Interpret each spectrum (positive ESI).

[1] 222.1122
(222.1113 100) C12H16NO3+ (precursor)
(204.1359 1)
(204.1010 25) C12H14NO2+ (loss of H2O)
(204.0647 3)
(194.0799 2) C10H12NO3+ (loss of C2H4)
(190.0854 2) C11H12NO2+ (loss of CH4O)
(176.1062 2) C11H14NO+ (loss of CH2O2)
(176.0694 2) C10H10NO2+ (loss of C2H6O)
(162.0540 1) C9H8NO2+ (loss of C3H8O)
(101.0592 1) C5H9O2+
Assignment: C12H16NO3+; most likely C12H15NO3 as [M+H]+. No structure assigned. Retention time: 2.8 min.

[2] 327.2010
(327.1974 12) C14H31O8+ (precursor)
(310.1280 3)
(283.1741 3)
(267.1408 3)
(177.1117 16) C8H17O4+
(134.0888 4)
(133.0855 91) C6H13O3+
(107.0698 8) C4H11O3+
(90.0625 3)
(89.0593 100) C4H9O2+
Assignment: Composition C14H31O8+; not identified further. Retention time: 3.0 min.

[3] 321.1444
(321.1443 100) C16H21N2O5+ (precursor)
(303.1323 24) C16H19N2O4+ (loss of H2O)
(303.0978 3)
(289.1179 5) C15H17N2O4+ (loss of CH4O)
(277.1534 7) C15H21N2O3+ (loss of CO2)
(275.1381 2) C15H19N2O3+ (loss of CH2O2)
(275.1012 1) C14H15N2O4+ (loss of C2H6O)
(271.1065 11) C15H15N2O3+ (loss of CH6O2)
(261.1234 2)
(178.1093 2)
Assignment: C16H21N2O5+; most likely C16H20N2O5 as [M+H]+. No structure assigned. Retention time: 2.9 min.

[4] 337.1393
(337.1380 100) C16H21N2O6+ (precursor)
(320.1116 8) C16H18NO6+ (loss of NH3)
(319.1642 8)
(319.1276 26) C16H19N2O5+ (loss of H2O)
(305.1485 7)
(305.1125 16) C15H17N2O5+ (loss of CH4O)
(301.1178 6) C16H17N2O4+ (loss of 2 H2O)
(292.1158 4) C15H18NO5+ (loss of CH3NO)
(291.1322 10) C15H19N2O4+ (loss of CH2O2)
(277.1170 7) C14H17N2O4+ (loss of C2H4O2)
Assignment: Tentative composition C16H21N2O6+. Retention time: 3.1 min.

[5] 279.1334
(279.1325 100) C14H19N2O4+ (precursor)
(262.1061 5) C14H16NO4+ (loss of NH3)
(261.1591 3)
(261.1216 13) C14H17N2O3+ (loss of H2O)
(261.0861 3)
(247.1425 3)
(247.1068 6) C13H15N2O3+ (loss of CH4O)
(234.1117 3) C13H16NO3+ (loss of CH3NO)
(233.1298 4)
(147.0911 60) C9H11N2+
Assignment: C14H19N2O4+; most likely C14H18N2O4 as [M+H]+. No structure assigned. Retention time: 2.8 min.

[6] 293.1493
(293.1483 100) C15H21N2O4+ (precursor)
(276.1215 2) C15H18NO4+ (loss of NH3)
(275.1373 20) C15H19N2O3+ (loss of H2O)
(275.1019 5)
(261.1222 7) C14H17N2O3+ (loss of CH4O)
(261.0861 1)
(249.1230 1) C13H17N2O3+ (loss of C2H4O)
(248.1269 2) C14H18NO3+ (loss of CH3NO)
(247.1440 2)
(247.1066 1) C13H15N2O3+ (loss of C2H6O)
Assignment: Composition C15H21N2O4+; not identified further. Retention time: 2.9 min.

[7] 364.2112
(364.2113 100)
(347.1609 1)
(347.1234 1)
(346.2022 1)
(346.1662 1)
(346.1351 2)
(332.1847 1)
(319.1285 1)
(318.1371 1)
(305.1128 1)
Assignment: Unknown. Retention time: 2.8 min.

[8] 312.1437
(312.1439 85) C15H22NO6+ (precursor)
(294.1333 14)
(294.0973 5)
(266.1378 100) C14H20NO4+ (loss of CH2O2)
(248.1274 22) C14H18NO3+ (loss of CH2O2 + H2O)
(220.1325 11) C13H18NO2+ (loss of C2H4O4)
(203.1060 8) C13H15O2+
(193.1217 16) C12H17O2+
(175.1112 5) C12H15O+
(161.0955 9) C11H13O+
Assignment: Level 2: 3-Pyrrolidineacetic acid, 2-carboxy-4-[(1Z,3E,5R)-5-carboxy-1-methyl-1,3-hexadien-1-yl]-, (2S,3S,4S)- | C15H21NO6 | [M+H]+ | CC(=CC=CC(C)C(=O)O)C1CNC(C(=O)O)C1CC(=O)O. Retention time: 2.9 min.

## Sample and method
Source given for the study: environmental samples
Acquired on: LTQ Orbitrap Elite
Latitude and longitude as deposited: 32.63 N, 117.14 W
Setting: surf zone
Method: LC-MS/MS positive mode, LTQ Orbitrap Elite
Extract: PPL solid-phase extraction
Material: seawater or river water
Title: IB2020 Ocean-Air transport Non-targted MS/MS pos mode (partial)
